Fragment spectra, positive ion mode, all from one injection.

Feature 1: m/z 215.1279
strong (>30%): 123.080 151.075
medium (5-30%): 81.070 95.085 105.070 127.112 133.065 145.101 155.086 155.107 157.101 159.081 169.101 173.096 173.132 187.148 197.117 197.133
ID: Ion C11H19O4+, likely [M+H]+ of C11H18O4; structure open. Retention 182 s.
Peaks: 81.070 = C6H9+; 95.085 = C7H11+; 105.070 = C8H9+; 123.080 = C8H11O+ loss of C3H8O3; 127.112 = C8H15O+ loss of C3H4O3; 133.065 = C9H9O+ loss of C2H10O3; 151.075 = C9H11O2+ loss of C2H8O2; 155.107 = C9H15O2+ loss of C2H4O2; 197.117 = C11H17O3+ loss of H2O

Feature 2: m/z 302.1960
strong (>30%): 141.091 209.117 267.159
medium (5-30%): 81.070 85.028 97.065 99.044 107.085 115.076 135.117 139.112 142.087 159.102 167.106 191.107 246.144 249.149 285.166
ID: Best ion formula, uncertain: C15H28NO5+. Retention 183 s.
Peaks: 81.070 = C6H9+; 85.028 = C4H5O2+; 97.065 = C6H9O+; 99.044 = C5H7O2+; 107.085 = C8H11+; 115.076 = C6H11O2+; 135.117 = C10H15+; 139.112 = C9H15O+; 141.091 = C8H13O2+; 159.102 = C8H15O3+; 167.106 = C10H15O2+; 191.107 = C12H15O2+; 209.117 = C12H17O3+ loss of C3H11NO2; 249.149 = C15H21O3+ loss of 2 H2O + NH3; 267.159 = C15H23O4+ loss of H2O + NH3

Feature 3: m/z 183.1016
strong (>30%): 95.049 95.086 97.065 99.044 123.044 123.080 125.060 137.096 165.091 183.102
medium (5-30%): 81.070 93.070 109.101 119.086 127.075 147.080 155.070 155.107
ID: Ion formula C10H15O3+; adduct and structure open. Retention 182 s.
Peaks: 81.070 = C6H9+; 93.070 = C7H9+ loss of C3H6O3; 95.049 = C6H7O+ loss of C4H8O2; 95.086 = C7H11+ loss of C3H4O3; 97.065 = C6H9O+ loss of C4H6O2; 99.044 = C5H7O2+ loss of C5H8O; 109.101 = C8H13+ loss of C2H2O3; 119.086 = C9H11+ loss of CH2O2 + H2O; 123.044 = C7H7O2+ loss of C3H8O; 123.080 = C8H11O+ loss of C2H4O2; 125.060 = C7H9O2+ loss of C3H6O; 127.075 = C7H11O2+ loss of C3H4O; 137.096 = C9H13O+ loss of CH2O2; 147.080 = C10H11O+ loss of 2 H2O; 155.070 = C8H11O3+ loss of C2H4; 155.107 = C9H15O2+ loss of CO; 165.091 = C10H13O2+ loss of H2O; 183.102 = C10H15O3+ precursor

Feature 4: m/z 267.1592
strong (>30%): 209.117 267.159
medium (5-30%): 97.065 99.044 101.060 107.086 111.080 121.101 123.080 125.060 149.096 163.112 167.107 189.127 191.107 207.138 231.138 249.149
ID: Ion formula C15H23O4+; adduct and structure open. Retention 183 s.
Peaks: 97.065 = C6H9O+; 99.044 = C5H7O2+; 101.060 = C5H9O2+; 107.086 = C8H11+; 111.080 = C7H11O+; 123.080 = C8H11O+; 125.060 = C7H9O2+; 149.096 = C10H13O+; 163.112 = C11H15O+; 167.107 = C10H15O2+; 189.127 = C13H17O+ loss of C2H6O3; 191.107 = C12H15O2+ loss of C3H8O2; 207.138 = C13H19O2+ loss of C2H4O2; 209.117 = C12H17O3+ loss of C3H6O; 231.138 = C15H19O2+ loss of 2 H2O; 249.149 = C15H21O3+ loss of H2O; 267.159 = C15H23O4+ precursor

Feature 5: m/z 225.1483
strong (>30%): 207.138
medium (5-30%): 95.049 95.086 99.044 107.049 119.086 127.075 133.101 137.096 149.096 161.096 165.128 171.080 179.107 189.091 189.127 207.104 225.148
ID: Ion C13H21O3+, likely [M+H]+ of C13H20O3; structure open. Retention 184 s.
Peaks: 95.049 = C6H7O+; 95.086 = C7H11+; 99.044 = C5H7O2+; 107.049 = C7H7O+; 119.086 = C9H11+; 127.075 = C7H11O2+ loss of C6H10O; 133.101 = C10H13+ loss of C3H8O3; 137.096 = C9H13O+ loss of C4H8O2; 149.096 = C10H13O+ loss of C3H8O2; 161.096 = C11H13O+ loss of C2H8O2; 165.128 = C11H17O+ loss of C2H4O2; 179.107 = C11H15O2+ loss of C2H6O; 189.127 = C13H17O+ loss of 2 H2O; 207.138 = C13H19O2+ loss of H2O; 225.148 = C13H21O3+ precursor

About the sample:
Organism listed for the study: Homo sapiens
Mass spectrometer: Q Exactive
Setting: house
Material: surface swab
Extract: ethanol
Title: Homechem LCMS data
